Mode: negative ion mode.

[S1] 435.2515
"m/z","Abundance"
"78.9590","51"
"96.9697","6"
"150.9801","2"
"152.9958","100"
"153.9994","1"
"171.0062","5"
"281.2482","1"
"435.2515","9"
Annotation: [M-H]- of LPA 18:1, C21H41O7P; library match, given at the level the spectrum supports. Class: lysophosphatidic acid. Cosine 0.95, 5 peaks. Collision energy 27.5.
Peak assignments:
- 78.9590 O3P-
- 96.9697 H2O4P-
- 152.9958 C3H6O5P-
- 171.0062 C3H8O6P-
- 435.2515 C21H40O7P- (precursor)

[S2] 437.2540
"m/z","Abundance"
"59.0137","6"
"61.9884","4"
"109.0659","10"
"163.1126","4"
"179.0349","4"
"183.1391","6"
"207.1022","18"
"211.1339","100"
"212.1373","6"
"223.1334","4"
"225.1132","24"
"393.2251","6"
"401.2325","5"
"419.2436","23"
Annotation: Composition C24H37O7-; not identified further. Collision energy 27.5.
Peak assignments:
- 59.0137 C2H3O2-
- 109.0659 C7H9O-
- 163.1126 C11H15O-
- 179.0349 C9H7O4-
- 183.1391 C11H19O2-
- 211.1339 C12H19O3-
- 225.1132 C12H17O4-

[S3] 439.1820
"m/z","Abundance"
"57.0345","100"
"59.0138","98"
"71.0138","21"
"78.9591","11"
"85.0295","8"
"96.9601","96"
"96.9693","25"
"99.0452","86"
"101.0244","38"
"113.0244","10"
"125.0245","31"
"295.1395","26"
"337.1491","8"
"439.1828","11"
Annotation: C18H31O12-; most likely C18H32O12 as [M-H]-. No structure assigned. Likely class: Saccharolipids. Collision energy 27.5.
Peak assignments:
- 57.0345 C3H5O-
- 59.0138 C2H3O2-
- 71.0138 C3H3O2-
- 85.0295 C4H5O2-
- 99.0452 C5H7O2-
- 101.0244 C4H5O3-
- 113.0244 C5H5O3-
- 125.0245 C6H5O3-
- 439.1828 C18H31O12- (precursor)

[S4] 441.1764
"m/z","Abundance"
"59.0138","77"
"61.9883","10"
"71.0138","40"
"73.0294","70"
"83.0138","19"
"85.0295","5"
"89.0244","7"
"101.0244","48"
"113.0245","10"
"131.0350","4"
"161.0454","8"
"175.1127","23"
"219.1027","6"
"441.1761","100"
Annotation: Composition C21H29O10-; not identified further. Collision energy 27.5.
Peak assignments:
- 59.0138 C2H3O2-
- 71.0138 C3H3O2-
- 73.0294 C3H5O2-
- 83.0138 C4H3O2-
- 85.0295 C4H5O2-
- 89.0244 C3H5O3-
- 101.0244 C4H5O3-
- 113.0245 C5H5O3-
- 131.0350 C5H7O4-
- 161.0454 C6H9O5-
- 175.1127 C12H15O-
- 219.1027 C13H15O3-
- 441.1761 C21H29O10- (precursor)

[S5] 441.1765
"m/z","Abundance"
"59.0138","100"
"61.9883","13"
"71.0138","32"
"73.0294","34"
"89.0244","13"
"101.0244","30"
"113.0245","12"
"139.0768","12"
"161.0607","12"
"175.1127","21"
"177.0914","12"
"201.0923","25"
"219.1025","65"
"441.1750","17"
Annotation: Composition C21H29O10-; not identified further. Collision energy 27.5.
Peak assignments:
- 59.0138 C2H3O2-
- 71.0138 C3H3O2-
- 73.0294 C3H5O2-
- 89.0244 C3H5O3-
- 101.0244 C4H5O3-
- 113.0245 C5H5O3-
- 139.0768 C8H11O2-
- 161.0607 C10H9O2-
- 175.1127 C12H15O-
- 201.0923 C13H13O2-
- 219.1025 C13H15O3-
- 441.1750 C21H29O10- (precursor)

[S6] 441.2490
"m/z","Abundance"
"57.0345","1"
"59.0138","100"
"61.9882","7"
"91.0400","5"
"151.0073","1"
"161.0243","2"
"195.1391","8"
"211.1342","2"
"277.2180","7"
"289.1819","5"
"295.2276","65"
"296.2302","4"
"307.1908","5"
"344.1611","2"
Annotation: Composition C23H37O8-; not identified further. Collision energy 27.5.
Peak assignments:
- 59.0138 C2H3O2-
- 91.0400 C3H7O3-
- 195.1391 C12H19O2-
- 277.2180 C18H29O2- (C5H8O6 lost)
- 289.1819 C18H25O3- (C5H12O5 lost)

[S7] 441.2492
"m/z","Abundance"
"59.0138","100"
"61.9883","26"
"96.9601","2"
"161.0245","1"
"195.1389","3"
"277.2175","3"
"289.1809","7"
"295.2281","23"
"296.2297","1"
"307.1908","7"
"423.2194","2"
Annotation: Composition C23H37O8-; not identified further. Collision energy 27.5.
Peak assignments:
- 59.0138 C2H3O2-
- 295.2281 C18H31O3- (C5H6O5 lost)

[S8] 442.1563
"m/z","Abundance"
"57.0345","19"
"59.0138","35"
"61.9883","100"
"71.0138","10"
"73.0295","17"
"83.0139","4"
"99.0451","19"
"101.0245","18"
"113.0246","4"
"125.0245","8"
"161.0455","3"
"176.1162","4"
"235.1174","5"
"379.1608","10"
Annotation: Precursor ion composition C16H28NO13-; no structure assigned. Collision energy 27.5.
Peak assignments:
- 57.0345 C3H5O-
- 59.0138 C2H3O2-
- 71.0138 C3H3O2-
- 73.0295 C3H5O2-
- 83.0139 C4H3O2-
- 99.0451 C5H7O2-
- 101.0245 C4H5O3-
- 125.0245 C6H5O3-

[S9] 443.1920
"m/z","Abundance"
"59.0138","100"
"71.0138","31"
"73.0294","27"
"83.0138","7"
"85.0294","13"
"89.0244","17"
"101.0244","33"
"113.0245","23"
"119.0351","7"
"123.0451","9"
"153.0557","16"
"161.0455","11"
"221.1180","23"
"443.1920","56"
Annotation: C21H31O10-; most likely C21H32O10 as [M-H]-. No structure assigned. Collision energy 27.5.
Peak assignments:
- 59.0138 C2H3O2-
- 71.0138 C3H3O2-
- 73.0294 C3H5O2-
- 83.0138 C4H3O2-
- 85.0294 C4H5O2-
- 89.0244 C3H5O3-
- 101.0244 C4H5O3-
- 113.0245 C5H5O3-
- 119.0351 C4H7O4-
- 123.0451 C7H7O2-
- 153.0557 C8H9O3-
- 161.0455 C6H9O5-
- 443.1920 C21H31O10- (precursor)

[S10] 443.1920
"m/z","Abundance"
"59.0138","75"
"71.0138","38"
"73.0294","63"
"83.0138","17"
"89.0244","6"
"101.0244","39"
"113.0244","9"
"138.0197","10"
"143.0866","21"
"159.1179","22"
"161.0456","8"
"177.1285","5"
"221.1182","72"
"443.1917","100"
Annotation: C21H31O10-; most likely C21H32O10 as [M-H]-. No structure assigned. Collision energy 27.5.
Peak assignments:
- 59.0138 C2H3O2-
- 71.0138 C3H3O2-
- 73.0294 C3H5O2-
- 83.0138 C4H3O2-
- 89.0244 C3H5O3-
- 101.0244 C4H5O3-
- 113.0244 C5H5O3-
- 143.0866 C11H11-
- 159.1179 C12H15-
- 161.0456 C6H9O5-
- 177.1285 C12H17O-
- 221.1182 C13H17O3-
- 443.1917 C21H31O10- (precursor)

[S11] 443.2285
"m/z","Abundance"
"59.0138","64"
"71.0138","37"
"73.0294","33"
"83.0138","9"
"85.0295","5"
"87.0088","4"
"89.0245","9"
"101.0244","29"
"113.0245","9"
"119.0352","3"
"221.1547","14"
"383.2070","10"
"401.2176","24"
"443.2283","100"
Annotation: Composition C22H35O9-; not identified further. Collision energy 27.5.
Peak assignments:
- 59.0138 C2H3O2-
- 71.0138 C3H3O2-
- 73.0294 C3H5O2-
- 83.0138 C4H3O2-
- 85.0295 C4H5O2-
- 87.0088 C3H3O3-
- 89.0245 C3H5O3-
- 101.0244 C4H5O3-
- 113.0245 C5H5O3-
- 119.0352 C4H7O4-
- 221.1547 C14H21O2-
- 443.2283 C22H35O9- (precursor)

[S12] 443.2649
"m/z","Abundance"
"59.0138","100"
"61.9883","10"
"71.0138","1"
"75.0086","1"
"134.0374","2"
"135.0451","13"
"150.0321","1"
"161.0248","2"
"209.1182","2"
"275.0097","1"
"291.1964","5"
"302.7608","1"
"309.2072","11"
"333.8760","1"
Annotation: Composition C23H39O8-; not identified further. Collision energy 27.5.
Peak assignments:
- 59.0138 C2H3O2-
- 135.0451 C8H7O2-
- 309.2072 C18H29O4- (C5H10O4 lost)

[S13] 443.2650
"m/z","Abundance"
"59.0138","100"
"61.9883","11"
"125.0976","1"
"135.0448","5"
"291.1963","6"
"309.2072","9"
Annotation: Composition C23H39O8-; not identified further. Collision energy 27.5.
Peak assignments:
- 59.0138 C2H3O2-
- 135.0448 C8H7O2-

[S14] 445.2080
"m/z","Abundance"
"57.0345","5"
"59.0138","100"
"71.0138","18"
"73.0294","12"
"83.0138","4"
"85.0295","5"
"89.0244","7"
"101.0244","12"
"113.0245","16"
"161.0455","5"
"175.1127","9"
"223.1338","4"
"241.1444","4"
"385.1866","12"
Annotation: Composition C21H33O10-; not identified further. Likely class: Prenol lipids. Collision energy 27.5.
Peak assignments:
- 57.0345 C3H5O-
- 59.0138 C2H3O2-
- 71.0138 C3H3O2-
- 73.0294 C3H5O2-
- 85.0295 C4H5O2-
- 89.0244 C3H5O3-
- 101.0244 C4H5O3-
- 113.0245 C5H5O3-
- 161.0455 C6H9O5-
- 175.1127 C12H15O-
- 223.1338 C13H19O3-

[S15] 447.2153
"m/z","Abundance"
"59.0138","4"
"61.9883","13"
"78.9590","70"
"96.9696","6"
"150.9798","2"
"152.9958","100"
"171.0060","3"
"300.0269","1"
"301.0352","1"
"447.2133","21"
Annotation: Composition C21H36O8P-; not identified further. Likely class: Glycerophospholipids. Collision energy 27.5.
Peak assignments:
- 78.9590 O3P-
- 96.9696 H2O4P-
- 152.9958 C3H6O5P-
- 447.2133 C21H36O8P- (precursor)

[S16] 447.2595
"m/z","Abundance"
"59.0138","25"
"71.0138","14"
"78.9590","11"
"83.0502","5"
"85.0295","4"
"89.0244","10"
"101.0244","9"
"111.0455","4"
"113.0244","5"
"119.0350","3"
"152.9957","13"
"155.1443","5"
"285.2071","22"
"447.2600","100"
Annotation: C22H39O9-; most likely C22H40O9 as [M-H]-. No structure assigned. Collision energy 27.5.
Peak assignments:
- 59.0138 C2H3O2-
- 71.0138 C3H3O2-
- 83.0502 C5H7O-
- 85.0295 C4H5O2-
- 89.0244 C3H5O3-
- 101.0244 C4H5O3-
- 111.0455 C6H7O2-
- 113.0244 C5H5O3-
- 119.0350 C4H7O4-
- 155.1443 C10H19O-
- 447.2600 C22H39O9- (precursor)

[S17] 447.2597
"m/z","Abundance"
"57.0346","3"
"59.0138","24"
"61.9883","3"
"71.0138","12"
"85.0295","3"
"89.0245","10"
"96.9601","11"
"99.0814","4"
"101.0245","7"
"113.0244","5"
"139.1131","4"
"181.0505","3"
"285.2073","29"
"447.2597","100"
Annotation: Composition C22H39O9-; not identified further. Collision energy 27.5.
Peak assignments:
- 57.0346 C3H5O-
- 59.0138 C2H3O2-
- 71.0138 C3H3O2-
- 85.0295 C4H5O2-
- 89.0245 C3H5O3-
- 99.0814 C6H11O-
- 101.0245 C4H5O3-
- 113.0244 C5H5O3-
- 139.1131 C9H15O-
- 181.0505 C9H9O4-
- 285.2073 C16H29O4- (C6H10O5 lost)
- 447.2597 C22H39O9- (precursor)

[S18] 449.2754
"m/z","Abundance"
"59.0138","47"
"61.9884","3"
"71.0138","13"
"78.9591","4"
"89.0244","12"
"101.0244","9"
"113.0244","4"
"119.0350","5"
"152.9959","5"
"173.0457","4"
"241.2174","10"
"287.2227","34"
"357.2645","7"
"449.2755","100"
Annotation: C22H41O9-; most likely C22H42O9 as [M-H]-. No structure assigned. Collision energy 27.5.
Peak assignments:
- 59.0138 C2H3O2-
- 71.0138 C3H3O2-
- 89.0244 C3H5O3-
- 101.0244 C4H5O3-
- 113.0244 C5H5O3-
- 119.0350 C4H7O4-
- 173.0457 C7H9O5-
- 241.2174 C15H29O2-
- 449.2755 C22H41O9- (precursor)

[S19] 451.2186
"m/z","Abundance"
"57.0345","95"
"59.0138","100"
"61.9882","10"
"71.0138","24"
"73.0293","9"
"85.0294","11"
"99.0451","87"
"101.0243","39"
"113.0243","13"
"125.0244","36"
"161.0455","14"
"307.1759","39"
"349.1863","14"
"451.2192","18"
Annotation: Composition C20H35O11-; not identified further. Likely class: Saccharolipids. Collision energy 27.5.
Peak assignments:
- 57.0345 C3H5O-
- 59.0138 C2H3O2-
- 71.0138 C3H3O2-
- 73.0293 C3H5O2-
- 85.0294 C4H5O2-
- 99.0451 C5H7O2-
- 101.0243 C4H5O3-
- 113.0243 C5H5O3-
- 125.0244 C6H5O3-
- 161.0455 C6H9O5-
- 451.2192 C20H35O11- (precursor)

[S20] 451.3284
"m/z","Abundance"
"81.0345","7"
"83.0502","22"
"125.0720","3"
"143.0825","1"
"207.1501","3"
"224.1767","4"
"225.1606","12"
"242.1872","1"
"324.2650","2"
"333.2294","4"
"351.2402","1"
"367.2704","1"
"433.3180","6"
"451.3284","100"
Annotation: Composition C24H43N4O4-; not identified further. Likely class: Lactams. Collision energy 27.5.
Peak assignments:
- 81.0345 C5H5O-
- 83.0502 C5H7O-
- 125.0720 C6H9N2O-
- 143.0825 C6H11N2O2-
- 207.1501 C12H19N2O-
- 224.1767 C12H22N3O-
- 451.3284 C24H43N4O4- (precursor)

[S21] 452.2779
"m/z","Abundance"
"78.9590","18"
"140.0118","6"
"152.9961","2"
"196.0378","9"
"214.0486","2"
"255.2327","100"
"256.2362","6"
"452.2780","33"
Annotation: lysophosphatidylethanolamine; LPE 16:0; C21H44NO7P; [M-H]-. Collision energy 27.5.
Peak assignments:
- 78.9590 O3P-
- 140.0118 C2H7NO4P-
- 196.0378 C5H11NO5P-
- 452.2780 C21H43NO7P- (precursor)

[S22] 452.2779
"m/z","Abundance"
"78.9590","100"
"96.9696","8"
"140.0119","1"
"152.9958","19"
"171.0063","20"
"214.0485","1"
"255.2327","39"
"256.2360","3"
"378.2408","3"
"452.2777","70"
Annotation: Fragments are those of a lysophosphatidylethanolamine. Mass fits LPE 16:0, C21H44NO7P, as [M-H]-. Collision energy 27.5.
Peak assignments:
- 78.9590 O3P-
- 96.9696 H2O4P-
- 152.9958 C3H6O5P-
- 171.0063 C3H8O6P-
- 452.2777 C21H43NO7P- (precursor)

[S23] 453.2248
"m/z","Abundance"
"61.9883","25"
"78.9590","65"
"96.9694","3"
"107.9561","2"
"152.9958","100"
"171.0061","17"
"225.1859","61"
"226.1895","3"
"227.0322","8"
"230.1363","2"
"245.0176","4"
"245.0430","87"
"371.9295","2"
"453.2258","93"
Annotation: LPG 14:1, C20H39O9P, [M-H]-; lysophosphatidylglycerol by its class-specific fragments. Collision energy 27.5.
Peak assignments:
- 78.9590 O3P-
- 152.9958 C3H6O5P-
- 171.0061 C3H8O6P-
- 225.1859 C14H25O2-
- 453.2258 C20H38O9P- (precursor)

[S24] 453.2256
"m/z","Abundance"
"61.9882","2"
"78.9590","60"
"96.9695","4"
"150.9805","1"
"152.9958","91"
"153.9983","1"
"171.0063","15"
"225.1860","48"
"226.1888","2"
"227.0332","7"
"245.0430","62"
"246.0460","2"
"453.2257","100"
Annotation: Lipid: LPG 14:1 (C20H39O9P, [M-H]-). Double-bond position and branching are not determined. Collision energy 27.5.
Peak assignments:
- 78.9590 O3P-
- 96.9695 H2O4P-
- 152.9958 C3H6O5P-
- 171.0063 C3H8O6P-
- 225.1860 C14H25O2-
- 227.0332 C6H12O7P-
- 453.2257 C20H38O9P- (precursor)

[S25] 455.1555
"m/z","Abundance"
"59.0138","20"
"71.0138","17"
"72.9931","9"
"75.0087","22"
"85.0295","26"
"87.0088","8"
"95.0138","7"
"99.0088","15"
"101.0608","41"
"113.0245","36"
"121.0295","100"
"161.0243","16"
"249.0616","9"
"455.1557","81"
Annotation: C21H27O11-; most likely C21H28O11 as [M-H]-. No structure assigned. Likely class: Organooxygen compounds. Collision energy 27.5.
Peak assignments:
- 59.0138 C2H3O2-
- 71.0138 C3H3O2-
- 72.9931 C2HO3-
- 75.0087 C2H3O3-
- 85.0295 C4H5O2-
- 87.0088 C3H3O3-
- 95.0138 C5H3O2-
- 99.0088 C4H3O3-
- 101.0608 C5H9O2-
- 113.0245 C5H5O3-
- 121.0295 C7H5O2-
- 161.0243 C9H5O3-
- 249.0616 C9H13O8-
- 455.1557 C21H27O11- (precursor)

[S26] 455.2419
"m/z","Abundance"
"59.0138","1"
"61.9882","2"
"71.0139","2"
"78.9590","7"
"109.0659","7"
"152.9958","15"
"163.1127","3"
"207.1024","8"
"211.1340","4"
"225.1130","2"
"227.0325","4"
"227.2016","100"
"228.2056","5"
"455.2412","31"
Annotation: [M-H]- of LPG 14:0, C20H41O9P (rule-based lipid annotation). Collision energy 27.5.
Peak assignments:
- 78.9590 O3P-
- 109.0659 C7H9O-
- 152.9958 C3H6O5P-
- 227.2016 C14H27O2-
- 455.2412 C20H40O9P- (precursor)

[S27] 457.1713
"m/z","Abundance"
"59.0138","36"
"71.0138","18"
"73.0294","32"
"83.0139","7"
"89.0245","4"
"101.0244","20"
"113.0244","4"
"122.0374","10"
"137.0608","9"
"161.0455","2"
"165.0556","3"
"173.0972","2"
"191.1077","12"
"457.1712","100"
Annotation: C21H29O11-; most likely C21H30O11 as [M-H]-. No structure assigned. Collision energy 27.5.
Peak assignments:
- 59.0138 C2H3O2-
- 71.0138 C3H3O2-
- 73.0294 C3H5O2-
- 83.0139 C4H3O2-
- 89.0245 C3H5O3-
- 101.0244 C4H5O3-
- 113.0244 C5H5O3-
- 122.0374 C7H6O2-•
- 137.0608 C8H9O2-
- 161.0455 C6H9O5-
- 165.0556 C9H9O3-
- 173.0972 C12H13O-
- 191.1077 C12H15O2-
- 457.1712 C21H29O11- (precursor)

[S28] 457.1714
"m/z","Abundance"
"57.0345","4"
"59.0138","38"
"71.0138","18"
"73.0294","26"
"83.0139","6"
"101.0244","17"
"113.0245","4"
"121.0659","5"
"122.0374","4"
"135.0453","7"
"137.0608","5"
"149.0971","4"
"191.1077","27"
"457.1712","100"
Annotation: C21H29O11-; most likely C21H30O11 as [M-H]-. No structure assigned. Collision energy 27.5.
Peak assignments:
- 57.0345 C3H5O-
- 59.0138 C2H3O2-
- 71.0138 C3H3O2-
- 73.0294 C3H5O2-
- 83.0139 C4H3O2-
- 101.0244 C4H5O3-
- 113.0245 C5H5O3-
- 121.0659 C8H9O-
- 122.0374 C7H6O2-•
- 135.0453 C8H7O2-
- 137.0608 C8H9O2-
- 149.0971 C10H13O-
- 191.1077 C12H15O2-
- 457.1712 C21H29O11- (precursor)

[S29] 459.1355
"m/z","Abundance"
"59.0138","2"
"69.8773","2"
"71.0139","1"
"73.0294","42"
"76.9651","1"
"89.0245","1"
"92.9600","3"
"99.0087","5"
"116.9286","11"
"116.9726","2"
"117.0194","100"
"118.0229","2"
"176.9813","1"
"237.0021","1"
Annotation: Tentative composition C16H27O15-. Collision energy 27.5.
Peak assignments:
- 73.0294 C3H5O2-
- 99.0087 C4H3O3-
- 117.0194 C4H5O4-

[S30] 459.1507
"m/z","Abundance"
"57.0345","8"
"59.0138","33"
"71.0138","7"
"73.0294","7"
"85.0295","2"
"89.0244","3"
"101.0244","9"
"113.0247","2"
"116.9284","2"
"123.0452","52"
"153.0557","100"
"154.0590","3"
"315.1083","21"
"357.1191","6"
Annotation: C20H27O12-; most likely C20H28O12 as [M-H]-. No structure assigned. Collision energy 27.5.
Peak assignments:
- 57.0345 C3H5O-
- 59.0138 C2H3O2-
- 71.0138 C3H3O2-
- 73.0294 C3H5O2-
- 101.0244 C4H5O3-
- 123.0452 C7H7O2-
- 153.0557 C8H9O3-

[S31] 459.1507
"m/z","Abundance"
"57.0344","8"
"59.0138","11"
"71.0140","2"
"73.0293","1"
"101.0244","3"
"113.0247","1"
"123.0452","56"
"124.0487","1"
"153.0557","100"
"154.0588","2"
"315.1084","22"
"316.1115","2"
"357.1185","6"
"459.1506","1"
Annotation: C20H27O12-; most likely C20H28O12 as [M-H]-. No structure assigned. Collision energy 27.5.
Peak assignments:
- 57.0344 C3H5O-
- 59.0138 C2H3O2-
- 123.0452 C7H7O2-
- 153.0557 C8H9O3-
- 459.1506 C20H27O12- (precursor)

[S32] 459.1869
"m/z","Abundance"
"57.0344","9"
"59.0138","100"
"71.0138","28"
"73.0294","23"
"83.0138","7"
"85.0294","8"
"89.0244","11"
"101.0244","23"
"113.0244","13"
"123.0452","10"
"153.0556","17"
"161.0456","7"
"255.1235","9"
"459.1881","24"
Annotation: C21H31O11-; most likely C21H32O11 as [M-H]-. No structure assigned. Collision energy 27.5.
Peak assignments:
- 57.0344 C3H5O-
- 59.0138 C2H3O2-
- 71.0138 C3H3O2-
- 73.0294 C3H5O2-
- 83.0138 C4H3O2-
- 85.0294 C4H5O2-
- 89.0244 C3H5O3-
- 101.0244 C4H5O3-
- 113.0244 C5H5O3-
- 123.0452 C7H7O2-
- 153.0556 C8H9O3-
- 161.0456 C6H9O5-
- 459.1881 C21H31O11- (precursor)

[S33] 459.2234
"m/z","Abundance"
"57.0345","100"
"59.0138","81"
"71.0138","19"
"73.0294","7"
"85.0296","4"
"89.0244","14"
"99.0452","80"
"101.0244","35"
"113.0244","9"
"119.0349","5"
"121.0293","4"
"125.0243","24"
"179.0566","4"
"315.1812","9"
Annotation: C22H35O10-; most likely C22H36O10 as [M-H]-. No structure assigned. Likely class: Saccharolipids. Collision energy 27.5.
Possible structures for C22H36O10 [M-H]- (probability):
- 0.34 C=CC(C)(CCC=C(C)C)OC1OC(COC(=O)CC(C)(O)CC(=O)O)C(O)C(O)C1O
- 0.07 CC1=CCC(C(C)(C)OC2OC(COC(=O)CC(C)(O)CC(=O)O)C(O)C(O)C2O)CC1 (in silico)
- 0.59 something else
Peak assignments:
- 57.0345 C3H5O-
- 59.0138 C2H3O2-
- 71.0138 C3H3O2-
- 73.0294 C3H5O2-
- 85.0296 C4H5O2-
- 89.0244 C3H5O3-
- 99.0452 C5H7O2-
- 101.0244 C4H5O3-
- 113.0244 C5H5O3-
- 119.0349 C4H7O4-
- 125.0243 C6H5O3-

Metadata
Source given for the study: Canna indica
Acquired on: Q Exactive
Project: Reference metabolome of Canna indica, several tissues, redundant spectra removed
